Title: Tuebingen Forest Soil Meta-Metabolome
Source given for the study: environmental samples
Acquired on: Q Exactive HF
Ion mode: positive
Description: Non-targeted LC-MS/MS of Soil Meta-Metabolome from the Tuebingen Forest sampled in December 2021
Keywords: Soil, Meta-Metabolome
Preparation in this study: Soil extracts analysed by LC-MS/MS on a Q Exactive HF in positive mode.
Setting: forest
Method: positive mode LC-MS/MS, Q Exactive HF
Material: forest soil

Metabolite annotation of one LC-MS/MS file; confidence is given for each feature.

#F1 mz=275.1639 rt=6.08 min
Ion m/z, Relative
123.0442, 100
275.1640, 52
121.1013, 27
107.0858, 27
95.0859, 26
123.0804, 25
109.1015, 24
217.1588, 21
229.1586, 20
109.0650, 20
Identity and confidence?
Ion formula C17H23O3+; adduct and structure open.
Peak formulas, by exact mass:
  m/z 275.1640 C17H23O3+ precursor
  m/z 229.1586 C16H21O+
  m/z 217.1588 C15H21O+
  m/z 123.0804 C8H11O+
  m/z 123.0442 C7H7O2+
  m/z 109.1015 C8H13+
  m/z 109.0650 C7H9O+
  m/z 107.0858 C8H11+
  m/z 95.0859 C7H11+

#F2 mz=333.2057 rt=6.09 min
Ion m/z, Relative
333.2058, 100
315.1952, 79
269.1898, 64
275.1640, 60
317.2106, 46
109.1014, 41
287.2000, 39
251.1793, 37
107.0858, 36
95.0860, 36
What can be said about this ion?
Ion formula C20H29O4+; adduct and structure open.
Peak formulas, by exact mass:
  m/z 333.2058 C20H29O4+ precursor
  m/z 315.1952 C20H27O3+
  m/z 287.2000 C19H27O2+
  m/z 275.1640 C17H23O3+
  m/z 269.1898 C19H25O+
  m/z 251.1793 C19H23+
  m/z 109.1014 C8H13+
  m/z 107.0858 C8H11+
  m/z 95.0860 C7H11+

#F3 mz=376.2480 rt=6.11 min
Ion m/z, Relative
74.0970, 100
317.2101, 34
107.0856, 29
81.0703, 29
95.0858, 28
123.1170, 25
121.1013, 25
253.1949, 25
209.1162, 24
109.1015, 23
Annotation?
Ion formula C22H34NO4+; adduct and structure open.
Peak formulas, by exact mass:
  m/z 253.1949 C19H25+
  m/z 109.1015 C8H13+
  m/z 107.0856 C8H11+
  m/z 95.0858 C7H11+
  m/z 81.0703 C6H9+

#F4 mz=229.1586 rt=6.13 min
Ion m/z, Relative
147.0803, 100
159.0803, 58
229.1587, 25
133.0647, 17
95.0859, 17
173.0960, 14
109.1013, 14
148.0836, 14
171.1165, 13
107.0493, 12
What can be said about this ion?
Ion formula C16H21O+; adduct and structure open.
Peak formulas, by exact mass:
  m/z 229.1587 C16H21O+ precursor
  m/z 173.0960 C12H13O+
  m/z 159.0803 C11H11O+
  m/z 133.0647 C9H9O+
  m/z 109.1013 C8H13+
  m/z 107.0493 C7H7O+
  m/z 95.0859 C7H11+

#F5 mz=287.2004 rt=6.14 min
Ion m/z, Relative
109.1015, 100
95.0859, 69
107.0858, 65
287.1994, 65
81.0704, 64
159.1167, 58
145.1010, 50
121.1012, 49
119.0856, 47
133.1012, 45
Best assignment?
Ion formula C19H27O2+; adduct and structure open.
Peak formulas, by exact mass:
  m/z 287.1994 C19H27O2+ precursor
  m/z 119.0856 C9H11+
  m/z 109.1015 C8H13+
  m/z 107.0858 C8H11+
  m/z 95.0859 C7H11+
  m/z 81.0704 C6H9+

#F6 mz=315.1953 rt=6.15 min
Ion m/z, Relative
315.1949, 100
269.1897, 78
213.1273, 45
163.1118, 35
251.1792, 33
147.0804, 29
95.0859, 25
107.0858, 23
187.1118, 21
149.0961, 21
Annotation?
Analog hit: 7-hydroxy-1,4a-dimethyl-9-oxo-7-propan-2-yl-2,3,4,4b,5,6,10,10a-octahydrophenanthrene-1-carboxylic acid | CC(C)C1(O)C=C2C(=O)CC3C(C)(C(=O)O)CCCC3(C)C2CC1 | [M+H-H2O]+ | delta -2.0157 | -H2. That gives C20H27O3+. Treat the relationship as a lead only. May be an in-source fragment of F2.
Peak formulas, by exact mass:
  m/z 315.1949 C20H27O3+ precursor
  m/z 269.1897 C19H25O+
  m/z 251.1792 C19H23+
  m/z 213.1273 C15H17O+
  m/z 187.1118 C13H15O+
  m/z 163.1118 C11H15O+
  m/z 107.0858 C8H11+
  m/z 95.0859 C7H11+

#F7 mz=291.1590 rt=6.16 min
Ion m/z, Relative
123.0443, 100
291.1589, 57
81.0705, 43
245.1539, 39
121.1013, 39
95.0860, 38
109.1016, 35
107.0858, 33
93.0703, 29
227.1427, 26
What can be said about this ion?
Ion formula C17H23O4+; adduct and structure open.
Peak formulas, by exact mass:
  m/z 291.1589 C17H23O4+ precursor
  m/z 245.1539 C16H21O2+
  m/z 227.1427 C16H19O+
  m/z 123.0443 C7H7O2+
  m/z 109.1016 C8H13+
  m/z 107.0858 C8H11+
  m/z 95.0860 C7H11+
  m/z 93.0703 C7H9+
  m/z 81.0705 C6H9+

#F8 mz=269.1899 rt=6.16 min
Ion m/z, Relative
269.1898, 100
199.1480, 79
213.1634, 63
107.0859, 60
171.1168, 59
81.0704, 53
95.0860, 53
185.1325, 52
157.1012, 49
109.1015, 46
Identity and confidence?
Ion formula C19H25O+; adduct and structure open.
Peak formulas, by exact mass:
  m/z 269.1898 C19H25O+ precursor
  m/z 213.1634 C16H21+
  m/z 199.1480 C15H19+
  m/z 185.1325 C14H17+
  m/z 109.1015 C8H13+
  m/z 107.0859 C8H11+
  m/z 95.0860 C7H11+
  m/z 81.0704 C6H9+

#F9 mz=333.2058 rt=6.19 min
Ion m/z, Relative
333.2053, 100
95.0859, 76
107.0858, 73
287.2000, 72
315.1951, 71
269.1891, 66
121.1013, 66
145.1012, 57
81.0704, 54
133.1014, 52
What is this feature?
Ion formula C20H29O4+; adduct and structure open.
Peak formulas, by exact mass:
  m/z 333.2053 C20H29O4+ precursor
  m/z 315.1951 C20H27O3+
  m/z 287.2000 C19H27O2+
  m/z 107.0858 C8H11+
  m/z 95.0859 C7H11+
  m/z 81.0704 C6H9+

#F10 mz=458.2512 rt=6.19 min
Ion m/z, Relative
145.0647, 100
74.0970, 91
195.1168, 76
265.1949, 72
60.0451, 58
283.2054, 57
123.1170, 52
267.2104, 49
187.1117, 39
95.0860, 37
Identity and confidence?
Ion formula C24H37NNaO6+; adduct and structure open. Another ion of the same compound would help confirm this.
Peak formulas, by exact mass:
  m/z 283.2054 C20H27O+
  m/z 267.2104 C20H27+
  m/z 265.1949 C20H25+
  m/z 195.1168 C15H15+
  m/z 187.1117 C13H15O+
  m/z 145.0647 C10H9O+
  m/z 95.0860 C7H11+
  m/z 74.0970 C4H12N+
  m/z 60.0451 C2H6NO+

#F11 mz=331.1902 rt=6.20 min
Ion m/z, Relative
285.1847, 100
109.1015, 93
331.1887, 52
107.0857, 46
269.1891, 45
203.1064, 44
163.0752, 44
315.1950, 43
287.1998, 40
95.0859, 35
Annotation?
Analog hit: 9-hydroxy-1,4a-dimethyl-7-propan-2-yl-2,3,4,9,10,10a-hexahydrophenanthrene-1-carboxylic acid | CC(C)c1ccc2c(c1)C(O)CC1C(C)(C(=O)O)CCCC21C | [M+H]+ | delta +13.9793 | +O -H2. Formula C20H26O4, [M+H]+. The formula is firmer than the structure.
Peak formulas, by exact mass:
  m/z 331.1887 C20H27O4+ precursor
  m/z 285.1847 C19H25O2+
  m/z 203.1064 C13H15O2+
  m/z 163.0752 C10H11O2+
  m/z 109.1015 C8H13+
  m/z 107.0857 C8H11+
  m/z 95.0859 C7H11+

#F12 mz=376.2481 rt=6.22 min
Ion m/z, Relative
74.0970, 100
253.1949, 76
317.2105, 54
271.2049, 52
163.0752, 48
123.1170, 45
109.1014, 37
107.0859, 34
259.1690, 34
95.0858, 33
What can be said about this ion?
Ion formula C22H34NO4+; adduct and structure open.
Peak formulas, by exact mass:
  m/z 259.1690 C17H23O2+
  m/z 253.1949 C19H25+
  m/z 163.0752 C10H11O2+
  m/z 109.1014 C8H13+
  m/z 107.0859 C8H11+
  m/z 95.0858 C7H11+
  m/z 74.0970 C4H12N+
